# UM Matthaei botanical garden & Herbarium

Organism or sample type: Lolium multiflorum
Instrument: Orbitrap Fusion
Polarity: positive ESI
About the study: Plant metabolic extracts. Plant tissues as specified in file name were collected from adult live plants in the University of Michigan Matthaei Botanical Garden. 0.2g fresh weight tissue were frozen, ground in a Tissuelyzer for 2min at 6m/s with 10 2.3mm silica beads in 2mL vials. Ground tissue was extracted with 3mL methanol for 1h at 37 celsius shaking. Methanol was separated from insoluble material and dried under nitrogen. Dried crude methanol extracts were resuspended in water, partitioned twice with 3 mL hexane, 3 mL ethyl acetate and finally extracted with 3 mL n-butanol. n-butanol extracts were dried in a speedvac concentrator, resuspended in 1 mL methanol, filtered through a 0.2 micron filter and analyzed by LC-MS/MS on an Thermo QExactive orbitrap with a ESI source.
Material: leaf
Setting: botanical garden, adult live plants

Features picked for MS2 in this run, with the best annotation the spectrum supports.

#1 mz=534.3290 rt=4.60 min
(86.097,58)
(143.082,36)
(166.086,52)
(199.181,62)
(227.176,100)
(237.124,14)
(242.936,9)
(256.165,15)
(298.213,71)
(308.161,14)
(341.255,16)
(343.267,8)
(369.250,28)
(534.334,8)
Likely formula C27H43N5O6 ([M+H]+, ion C27H44N5O6+). Estimated probability 0.99.
Assigned peaks: 534.334: C27H44N5O6+ precursor; 369.250: C18H33N4O4+; 341.255: C17H33N4O3+; 308.161: C15H22N3O4+; 298.213: C15H28N3O3+; 256.165: C12H22N3O3+; 237.124: C12H17N2O3+; 227.176: C12H23N2O2+; 199.181: C11H23N2O+; 166.086: C9H12NO2+; 143.082: C6H11N2O2+; 86.097: C5H12N+
Candidates for C27H43N5O6 [M+H]+, with the chance of each: CC(C)CC(N)C(=O)NC(CC(C)C)C(=O)NC(C)C(=O)NC(C)C(=O)NC(Cc1ccccc1)C(=O)O (in silico), p=0.08; CCC(C)C(N)C(=O)NC(CC(C)C)C(=O)NC(C)C(=O)NC(C)C(=O)NC(Cc1ccccc1)C(=O)O (in silico), p=0.03; other, p=0.89

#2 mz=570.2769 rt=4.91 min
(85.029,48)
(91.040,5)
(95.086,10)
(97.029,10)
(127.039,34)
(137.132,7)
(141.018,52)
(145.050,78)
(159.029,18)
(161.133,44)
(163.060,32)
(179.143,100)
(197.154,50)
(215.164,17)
Likely formula C24H40O14 ([M+NH4]+, ion C24H44NO14+). Estimated probability 1.00.
Assigned peaks: 215.164: C12H23O3+; 197.154: C12H21O2+; 179.143: C12H19O+; 163.060: C6H11O5+; 161.133: C12H17+; 159.029: C6H7O5+; 145.050: C6H9O4+; 141.018: C6H5O4+; 137.132: C10H17+; 127.039: C6H7O3+; 97.029: C5H5O2+; 95.086: C7H11+; 91.040: C3H7O3+; 85.029: C4H5O2+

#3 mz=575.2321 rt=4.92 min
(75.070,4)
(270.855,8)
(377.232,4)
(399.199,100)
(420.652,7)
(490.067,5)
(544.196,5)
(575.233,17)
Likely formula C24H40O14 ([M+Na]+, ion C24H40NaO14+). Another ion of the same compound would help confirm this. Estimated probability 0.93.
Assigned peaks: 575.233: C24H40NaO14+ precursor; 399.199: C18H32NaO8+

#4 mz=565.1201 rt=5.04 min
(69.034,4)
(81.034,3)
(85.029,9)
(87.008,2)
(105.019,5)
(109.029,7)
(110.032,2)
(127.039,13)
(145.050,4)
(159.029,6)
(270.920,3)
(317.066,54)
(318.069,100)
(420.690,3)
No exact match. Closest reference: Luteolin 7-O-(6''-malonylglucoside), O=C(O)CC(=O)OCC1OC(Oc2cc(O)c3c(=O)cc(-c4ccc(O)c(O)c4)oc3c2)C(O)C(O)C1O ([M+H]+ 535.1082), shifted by +30.0106 (+CH2O). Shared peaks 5, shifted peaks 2. Likely C25H24O15, observed as [M+H]+. The scaffold is a hypothesis.
Assigned peaks: 317.066: C16H13O7+; 159.029: C6H7O5+; 145.050: C6H9O4+; 127.039: C6H7O3+; 109.029: C6H5O2+; 105.019: C3H5O4+; 85.029: C4H5O2+

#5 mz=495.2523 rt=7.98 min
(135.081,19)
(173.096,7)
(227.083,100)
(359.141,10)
Likely formula C27H39ClO6 ([M+H]+, ion C27H40ClO6+). Estimated probability 0.96.
Assigned peaks: 227.083: C12H16ClO2+; 173.096: C12H13O+; 135.081: C9H11O+
Candidates for C27H39ClO6 [M+H]+, with the chance of each: CCCCOCCOCC(O)COc1ccc(C(C)(C)c2ccc(OCC(O)CCl)cc2)cc1 (in silico), p=0.22; other, p=0.78
